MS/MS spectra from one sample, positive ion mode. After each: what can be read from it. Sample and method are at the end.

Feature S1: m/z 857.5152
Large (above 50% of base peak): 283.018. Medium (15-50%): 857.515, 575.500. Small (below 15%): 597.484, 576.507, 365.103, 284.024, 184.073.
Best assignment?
C43H79NaO13P+; most likely C43H79O13P as [M+Na]+. No structure assigned. Class: Glycerophospholipids. Retention 10.1 min.
Peak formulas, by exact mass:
283.018 C6H13NaO9P+
857.515 C43H79NaO13P+ (precursor)

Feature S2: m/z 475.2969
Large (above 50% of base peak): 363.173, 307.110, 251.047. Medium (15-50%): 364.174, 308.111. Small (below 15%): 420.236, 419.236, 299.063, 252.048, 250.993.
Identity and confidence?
C28H44O4P+; most likely C28H43O4P as [M+H]+. No structure assigned. Class: Organic phosphoric acids and derivatives. Retention 8.3 min.
Peak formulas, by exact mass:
251.047 C12H12O4P+
307.110 C16H20O4P+
363.173 C20H28O4P+
419.236 C24H36O4P+ (loss of C4H8)
Structure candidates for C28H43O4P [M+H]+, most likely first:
bis(2,4-ditert-butylphenyl) hydrogen phosphate, CC(C)(C)c1ccc(OP(=O)(O)Oc2ccc(C(C)(C)C)cc2C(C)(C)C)c(C(C)(C)C)c1 (0.30)
bis(2,6-ditert-butylphenyl) hydrogen phosphate, CC(C)(C)c1cccc(C(C)(C)C)c1OP(=O)(O)Oc1c(C(C)(C)C)cccc1C(C)(C)C (0.07)
CC(C)(C)CC(C)(C)c1ccc(OP(=O)(O)Oc2ccc(C(C)(C)CC(C)(C)C)cc2)cc1 (0.04)
bis(3,5-ditert-butylphenyl) hydrogen phosphate, CC(C)(C)c1cc(OP(=O)(O)Oc2cc(C(C)(C)C)cc(C(C)(C)C)c2)cc(C(C)(C)C)c1 (0.03)
something else (0.56)

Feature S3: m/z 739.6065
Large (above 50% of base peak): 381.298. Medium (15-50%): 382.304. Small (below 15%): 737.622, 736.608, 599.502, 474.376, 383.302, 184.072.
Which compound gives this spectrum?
Ion formula C42H84NaO8+; adduct and structure open. Retention 9.1 min.

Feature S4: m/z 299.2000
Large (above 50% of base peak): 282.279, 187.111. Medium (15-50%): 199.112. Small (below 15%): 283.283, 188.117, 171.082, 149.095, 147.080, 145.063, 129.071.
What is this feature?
Ion formula C20H27O2+; adduct and structure open. Retention 6.9 min.
Peak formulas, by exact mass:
147.080 C10H11O+
149.095 C10H13O+
187.111 C13H15O+
199.112 C14H15O+

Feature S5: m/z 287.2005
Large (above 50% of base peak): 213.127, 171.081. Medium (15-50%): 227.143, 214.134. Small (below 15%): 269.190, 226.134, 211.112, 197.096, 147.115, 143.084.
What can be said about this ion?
C19H27O2+; most likely C19H26O2 as [M+H]+. No structure assigned. Retention 6.5 min.
Peak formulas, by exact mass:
171.081 C12H11O+
213.127 C15H17O+ (loss of C4H10O)
214.134 C15H18O+•
226.134 C16H18O+•
227.143 C16H19O+ (loss of C3H8O)
269.190 C19H25O+ (loss of H2O)
Structure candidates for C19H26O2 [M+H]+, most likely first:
1,12-dihydroxy-20-norabieta-5(10),8,11,13-tetraene, CC(C)c1cc2c(cc1O)C1=C(CC2)C(C)(C)CCC1O (0.06)
COc1cc2c(cc1C(C)C)C=C1C(C)(O)CCCC12C (0.05)
something else (0.89)

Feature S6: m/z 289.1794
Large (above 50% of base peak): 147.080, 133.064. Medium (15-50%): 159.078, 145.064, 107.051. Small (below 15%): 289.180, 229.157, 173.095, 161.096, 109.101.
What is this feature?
Ion formula C18H25O3+; adduct and structure open. Retention 6.5 min.
Peak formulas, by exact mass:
109.101 C8H13+
133.064 C9H9O+
145.064 C10H9O+
147.080 C10H11O+
161.096 C11H13O+
173.095 C12H13O+
229.157 C16H21O+ (loss of C2H4O2)
289.180 C18H25O3+ (precursor)
Structure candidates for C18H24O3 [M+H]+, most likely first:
COC(=O)C1(C)CCCC2(C)c3cc(O)ccc3CCC12 (0.16)
Estriol, CC12CCC3c4ccc(O)cc4CCC3C1CC(O)C2O (0.15)
COC(=O)C1(C)CCC2c3ccc(O)cc3CCC2C1C (0.08)
COC(=O)C1(C)CCCC2(C)c3cc(OC)ccc3CC12 (0.03)
COC(=O)C1(C)CCCC2(C)c3ccc(O)cc3CCC12 (0.03)
something else (0.55)

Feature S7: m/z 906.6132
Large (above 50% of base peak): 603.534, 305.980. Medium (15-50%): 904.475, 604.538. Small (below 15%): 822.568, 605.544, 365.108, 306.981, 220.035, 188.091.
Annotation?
C47H89NO13P+; most likely C47H88NO13P as [M+H]+. No structure assigned. Class: Glycerophospholipids. Retention 9.9 min.
Peak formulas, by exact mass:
188.091 C8H14NO4+
220.035 C7H11NO5P+
603.534 C39H71O4+
Structure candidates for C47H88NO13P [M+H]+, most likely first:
CCCCCC=CCC=CCCCCCCCC(=O)OC(COC(=O)CCCCCCCCCCCCCCCCC)COP(=O)(O)OCCNCC1(O)OCC(O)C(O)C1O (0.46)
something else (0.54)

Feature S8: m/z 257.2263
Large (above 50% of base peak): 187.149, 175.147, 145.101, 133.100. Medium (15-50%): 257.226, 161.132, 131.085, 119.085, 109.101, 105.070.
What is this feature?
Ion formula C19H29+; adduct and structure open. Retention 7.6 min.
Peak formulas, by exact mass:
105.070 C8H9+
109.101 C8H13+
119.085 C9H11+
131.085 C10H11+
133.100 C10H13+
145.101 C11H13+
161.132 C12H17+ (loss of C7H12)
175.147 C13H19+ (loss of C6H10)
257.226 C19H29+ (precursor)

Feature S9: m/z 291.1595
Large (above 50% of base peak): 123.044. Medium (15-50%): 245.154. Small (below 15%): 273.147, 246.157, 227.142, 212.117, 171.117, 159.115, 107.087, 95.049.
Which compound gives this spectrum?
C17H23O4+; most likely C17H22O4 as [M+H]+. No structure assigned. Retention 5.1 min.
Peak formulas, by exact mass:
95.049 C6H7O+
123.044 C7H7O2+
171.117 C13H15+
227.142 C16H19O+ (loss of CH2O2 + H2O)
245.154 C16H21O2+ (loss of CH2O2)
Structure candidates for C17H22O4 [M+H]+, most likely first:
CC1(C(=O)O)CCCC2(C)C3CCC(=O)C=C3C(=O)CC12 (0.10)
something else (0.90)

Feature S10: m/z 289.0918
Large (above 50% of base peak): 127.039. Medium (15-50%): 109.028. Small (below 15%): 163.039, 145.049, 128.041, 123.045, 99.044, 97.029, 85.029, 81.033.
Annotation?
Ion formula C12H17O8+; adduct and structure open. Retention 0.3 min.
Peak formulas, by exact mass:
81.033 C5H5O+
85.029 C4H5O2+
97.029 C5H5O2+
99.044 C5H7O2+
109.028 C6H5O2+
127.039 C6H7O3+
145.049 C6H9O4+

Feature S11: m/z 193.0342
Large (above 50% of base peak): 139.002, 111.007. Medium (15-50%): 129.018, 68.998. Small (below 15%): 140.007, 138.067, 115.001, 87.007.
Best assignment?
Neutral formula C6H8O7 ([M+H]+); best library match Citric acid, SMILES O=C(O)CC(O)(CC(=O)O)C(=O)O. (Organic acids and derivatives > Carboxylic acids and derivatives). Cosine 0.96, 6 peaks. Retention 0.4 min.
Peak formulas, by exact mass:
68.998 C3HO2+
87.007 C3H3O3+
111.007 C5H3O3+ (loss of CH6O4)
129.018 C5H5O4+ (loss of CH2O2 + H2O)

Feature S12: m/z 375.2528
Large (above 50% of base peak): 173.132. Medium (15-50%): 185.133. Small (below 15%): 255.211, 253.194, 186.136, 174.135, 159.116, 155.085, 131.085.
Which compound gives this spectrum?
Ion formula C23H35O4+; adduct and structure open. Class: Prenol lipids. Retention 7.1 min.
Peak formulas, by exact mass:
131.085 C10H11+
159.116 C12H15+
173.132 C13H17+
185.133 C14H17+
253.194 C19H25+
255.211 C19H27+

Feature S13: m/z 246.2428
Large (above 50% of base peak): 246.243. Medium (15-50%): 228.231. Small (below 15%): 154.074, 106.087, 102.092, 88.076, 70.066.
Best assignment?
Ion formula C14H32NO2+; adduct and structure open. Retention 5.1 min.
Peak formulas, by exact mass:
228.231 C14H30NO+ (loss of H2O)
246.243 C14H32NO2+ (precursor)

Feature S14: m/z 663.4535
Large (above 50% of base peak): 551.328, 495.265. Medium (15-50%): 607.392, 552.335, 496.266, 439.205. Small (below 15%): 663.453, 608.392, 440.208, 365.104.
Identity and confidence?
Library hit: Tris(2,4-di-tert-butylphenyl)phosphate; C42H63O4P; [M+H]+; CC(C)(C)c1ccc(OP(=O)(Oc2ccc(C(C)(C)C)cc2C(C)(C)C)Oc2ccc(C(C)(C)C)cc2C(C)(C)C)c(C(C)(C)C)c1. (Organic acids and derivatives / Organic phosphoric acids and derivatives). Retention 11.8 min.
Peak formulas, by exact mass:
495.265 C30H40O4P+
551.328 C34H48O4P+
552.335 C34H49O4P+•
607.392 C38H56O4P+ (loss of C4H8)
663.453 C42H64O4P+ (precursor)

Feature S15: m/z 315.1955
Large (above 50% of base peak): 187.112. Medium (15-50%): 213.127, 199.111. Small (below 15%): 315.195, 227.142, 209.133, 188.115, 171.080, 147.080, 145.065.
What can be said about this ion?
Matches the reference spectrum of 1,4a-dimethyl-9-oxo-7-propan-2-yl-3,4,10,10a-tetrahydro-2H-phenanthrene-1-carboxylic acid. Formula C20H26O3, ion [M+H]+, structure CC(C)c1ccc2c(c1)C(=O)CC1C(C)(C(=O)O)CCCC21C. Regioisomers cannot be ruled out by MS2. Class: Prenol lipids. Retention 6.8 min.
Peak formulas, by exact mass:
145.065 C10H9O+
147.080 C10H11O+
171.080 C12H11O+
187.112 C13H15O+
199.111 C14H15O+
209.133 C16H17+
213.127 C15H17O+
227.142 C16H19O+ (loss of C4H8O2)
315.195 C20H27O3+ (precursor)

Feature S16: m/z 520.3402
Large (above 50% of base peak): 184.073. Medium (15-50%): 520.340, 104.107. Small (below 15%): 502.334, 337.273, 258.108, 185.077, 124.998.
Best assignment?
LPC 18:2, C26H50NO7P, [M+H]+; lysophosphatidylcholine by its class-specific fragments. Retention 6.8 min.
Peak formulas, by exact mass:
104.107 C5H14NO+
184.073 C5H15NO4P+
337.273 C21H37O3+
520.340 C26H51NO7P+ (precursor)

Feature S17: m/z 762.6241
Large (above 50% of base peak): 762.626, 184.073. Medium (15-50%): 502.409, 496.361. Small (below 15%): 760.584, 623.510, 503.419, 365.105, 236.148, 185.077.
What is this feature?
No annotation. Retention 9.7 min.

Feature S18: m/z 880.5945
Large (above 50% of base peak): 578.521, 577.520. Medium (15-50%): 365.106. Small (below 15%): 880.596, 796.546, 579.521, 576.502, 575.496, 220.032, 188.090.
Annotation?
Ion formula C45H87NO13P+; adduct and structure open. Class: Glycerophospholipids. Retention 9.4 min.
Peak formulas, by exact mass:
577.520 C37H69O4+
796.546 C44H79NO9P+ (loss of CH8O4)
880.596 C45H87NO13P+ (precursor)

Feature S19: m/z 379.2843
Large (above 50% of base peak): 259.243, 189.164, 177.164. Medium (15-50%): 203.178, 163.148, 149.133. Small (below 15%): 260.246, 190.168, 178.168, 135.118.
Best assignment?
C23H39O4+; most likely C23H38O4 as [M+H]+. No structure assigned. Class: Prenol lipids. Retention 8.0 min.
Peak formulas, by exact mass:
135.118 C10H15+
163.148 C12H19+
177.164 C13H21+
189.164 C14H21+
203.178 C15H23+
259.243 C19H31+

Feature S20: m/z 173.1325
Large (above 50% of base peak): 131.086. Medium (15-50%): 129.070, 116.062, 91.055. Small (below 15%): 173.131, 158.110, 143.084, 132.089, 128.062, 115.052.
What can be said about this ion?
Ion formula C13H17+; adduct and structure open. Retention 7.1 min.
Peak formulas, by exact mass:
91.055 C7H7+ (loss of C6H10)
116.062 C9H8+•
129.070 C10H9+ (loss of C3H8)
131.086 C10H11+ (loss of C3H6)
173.131 C13H17+ (precursor)

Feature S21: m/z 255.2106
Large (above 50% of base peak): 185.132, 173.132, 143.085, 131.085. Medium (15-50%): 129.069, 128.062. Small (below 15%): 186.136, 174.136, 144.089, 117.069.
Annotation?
Ion formula C19H27+; adduct and structure open. Retention 7.1 min.
Peak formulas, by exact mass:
117.069 C9H9+
128.062 C10H8+•
129.069 C10H9+
131.085 C10H11+
143.085 C11H11+
173.132 C13H17+ (loss of C6H10)
185.132 C14H17+ (loss of C5H10)

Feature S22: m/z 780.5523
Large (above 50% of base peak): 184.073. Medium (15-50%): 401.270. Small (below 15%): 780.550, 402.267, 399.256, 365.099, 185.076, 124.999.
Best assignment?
Level 3: PC 36:5 | C44H78NO8P | [M+H]+. Retention 8.0 min.
Peak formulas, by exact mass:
184.073 C5H15NO4P+
780.550 C44H79NO8P+ (precursor)

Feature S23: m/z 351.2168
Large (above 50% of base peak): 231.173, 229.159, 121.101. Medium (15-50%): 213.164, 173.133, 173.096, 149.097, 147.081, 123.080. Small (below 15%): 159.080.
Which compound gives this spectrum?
C20H31O5+; most likely C20H30O5 as [M+H]+. No structure assigned. Retention 5.0 min.
Peak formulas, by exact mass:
121.101 C9H13+
123.080 C8H11O+
147.081 C10H11O+
159.080 C11H11O+
173.096 C12H13O+
213.164 C16H21+
229.159 C16H21O+
231.173 C16H23O+
Structure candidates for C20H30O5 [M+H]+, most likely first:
CC(=O)OC1OC=C2C(OC(C)=O)C(C)C3C(C)(C)CCCC3(C)C21 (0.10)
something else (0.90)

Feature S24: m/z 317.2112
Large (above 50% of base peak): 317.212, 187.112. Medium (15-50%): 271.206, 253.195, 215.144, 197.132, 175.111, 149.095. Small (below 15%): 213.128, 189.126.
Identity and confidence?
Ion formula C20H29O3+; adduct and structure open. Class: Prenol lipids. Retention 6.8 min.
Peak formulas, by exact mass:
149.095 C10H13O+
175.111 C12H15O+
187.112 C13H15O+
189.126 C13H17O+
197.132 C15H17+
213.128 C15H17O+
215.144 C15H19O+
253.195 C19H25+ (loss of CH2O2 + H2O)
271.206 C19H27O+ (loss of CH2O2)
317.212 C20H29O3+ (precursor)

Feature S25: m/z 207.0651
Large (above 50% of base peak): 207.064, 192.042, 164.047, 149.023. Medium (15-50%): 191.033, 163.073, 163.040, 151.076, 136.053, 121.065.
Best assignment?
Citropten, C11H10O4, [M+H]+, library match (level 2). SMILES c1cc(=O)oc2cc(OC)cc(OC)c12 Isomers are not excluded. Belongs to Phenylpropanoids and polyketides / Coumarins and derivatives. Retention 5.1 min.
Peak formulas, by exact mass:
121.065 C8H9O+ (loss of C3H2O3)
136.053 C8H8O2+•
149.023 C8H5O3+ (loss of C3H6O)
151.076 C9H11O2+ (loss of C2O2)
163.040 C9H7O3+ (loss of C2H4O)
164.047 C9H8O3+•
191.033 C10H7O4+ (loss of CH4)
192.042 C10H8O4+•
207.064 C11H11O4+ (precursor)

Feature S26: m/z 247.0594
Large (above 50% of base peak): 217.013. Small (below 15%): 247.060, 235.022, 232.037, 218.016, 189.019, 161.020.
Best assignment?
Isopimpinellin, C13H10O5, [M+H]+, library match (level 2). SMILES COc1c2ccoc2c(OC)c2oc(=O)ccc12. Belongs to Coumarins and derivatives. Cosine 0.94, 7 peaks. Retention 5.2 min.
Peak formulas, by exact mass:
232.037 C12H8O5+•
247.060 C13H11O5+ (precursor)

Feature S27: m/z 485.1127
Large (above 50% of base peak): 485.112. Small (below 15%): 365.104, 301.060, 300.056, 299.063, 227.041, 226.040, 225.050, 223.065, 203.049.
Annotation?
Ion formula C23H21F3N2NaO3S+; adduct and structure open. Another ion of the same compound would help confirm this. Retention 8.3 min.

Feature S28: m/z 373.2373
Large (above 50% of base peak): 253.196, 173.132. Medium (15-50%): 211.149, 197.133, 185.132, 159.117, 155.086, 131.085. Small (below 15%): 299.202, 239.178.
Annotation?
Ion formula C23H33O4+; adduct and structure open. Class: Prenol lipids. Retention 7.1 min.
Peak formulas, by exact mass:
131.085 C10H11+
155.086 C12H11+
159.117 C12H15+
173.132 C13H17+
185.132 C14H17+
197.133 C15H17+
211.149 C16H19+
239.178 C18H23+
253.196 C19H25+
299.202 C20H27O2+ (loss of C3H6O2)
Structure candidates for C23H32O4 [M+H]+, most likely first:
CC(=O)OC1CCC2(C)C(=CCC3C2CCC2(C)C3CC3OC32C(C)=O)C1 (0.14)
COC(=O)C1(C)C(OC(C)=O)CCC2(C)c3ccc(C(C)C)cc3CCC21 (0.03)
something else (0.83)

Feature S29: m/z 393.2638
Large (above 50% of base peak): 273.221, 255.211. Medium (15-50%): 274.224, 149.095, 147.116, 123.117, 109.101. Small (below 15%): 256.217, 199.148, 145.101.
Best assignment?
C23H37O5+; most likely C23H36O5 as [M+H]+. No structure assigned. Retention 6.7 min.
Peak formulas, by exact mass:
109.101 C8H13+
123.117 C9H15+
145.101 C11H13+
147.116 C11H15+
149.095 C10H13O+
199.148 C15H19+
255.211 C19H27+
273.221 C19H29O+

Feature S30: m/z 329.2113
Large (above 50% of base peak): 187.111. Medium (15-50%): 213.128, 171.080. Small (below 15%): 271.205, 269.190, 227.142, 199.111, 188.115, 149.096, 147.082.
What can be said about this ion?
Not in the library, but it fragments like 1,4a-dimethyl-9-oxo-7-propan-2-yl-3,4,10,10a-tetrahydro-2H-phenanthrene-1-carboxylic acid (CC(C)c1ccc2c(c1)C(=O)CC1C(C)(C(=O)O)CCCC21C) offset by +14.0157 = +CH2. That gives C21H28O3 ([M+H]+). Likely change: one more CH2 (methylated form or homolog). The link is tentative. Retention 7.7 min.
Peak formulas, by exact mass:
171.080 C12H11O+
187.111 C13H15O+
199.111 C14H15O+
213.128 C15H17O+
227.142 C16H19O+
269.190 C19H25O+ (loss of C2H4O2)
271.205 C19H27O+ (loss of C2H2O2)

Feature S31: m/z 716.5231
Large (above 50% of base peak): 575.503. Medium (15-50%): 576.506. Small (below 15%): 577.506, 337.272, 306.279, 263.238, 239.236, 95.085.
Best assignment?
[M+H]+ of PE 34:2, C39H74NO8P (rule-based lipid annotation). Only the total of carbons and double bonds is known. Retention 9.5 min.
Peak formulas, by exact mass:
239.236 C16H31O+
263.238 C18H31O+
306.279 C20H36NO+
575.503 C37H67O4+

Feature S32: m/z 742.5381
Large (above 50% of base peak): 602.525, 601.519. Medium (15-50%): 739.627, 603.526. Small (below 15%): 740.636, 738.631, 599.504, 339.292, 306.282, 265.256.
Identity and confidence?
PE 36:3, C41H76NO8P, [M+H]+; phosphatidylethanolamine by its class-specific fragments. Retention 9.8 min.
Peak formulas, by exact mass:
599.504 C39H67O4+
601.519 C39H69O4+
602.525 C35H73NO4P+

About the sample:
Source given for the study: food metagenome
Mass spectrometer: maXis
Preparation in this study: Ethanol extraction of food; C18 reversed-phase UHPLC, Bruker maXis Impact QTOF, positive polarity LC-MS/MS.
Run details: material: Candy_NFS; extract: ethanol; method: C18 RP-UHPLC, positive mode, maXis Impact
Title: GFOP - Food - Plate23 candy complex
Repository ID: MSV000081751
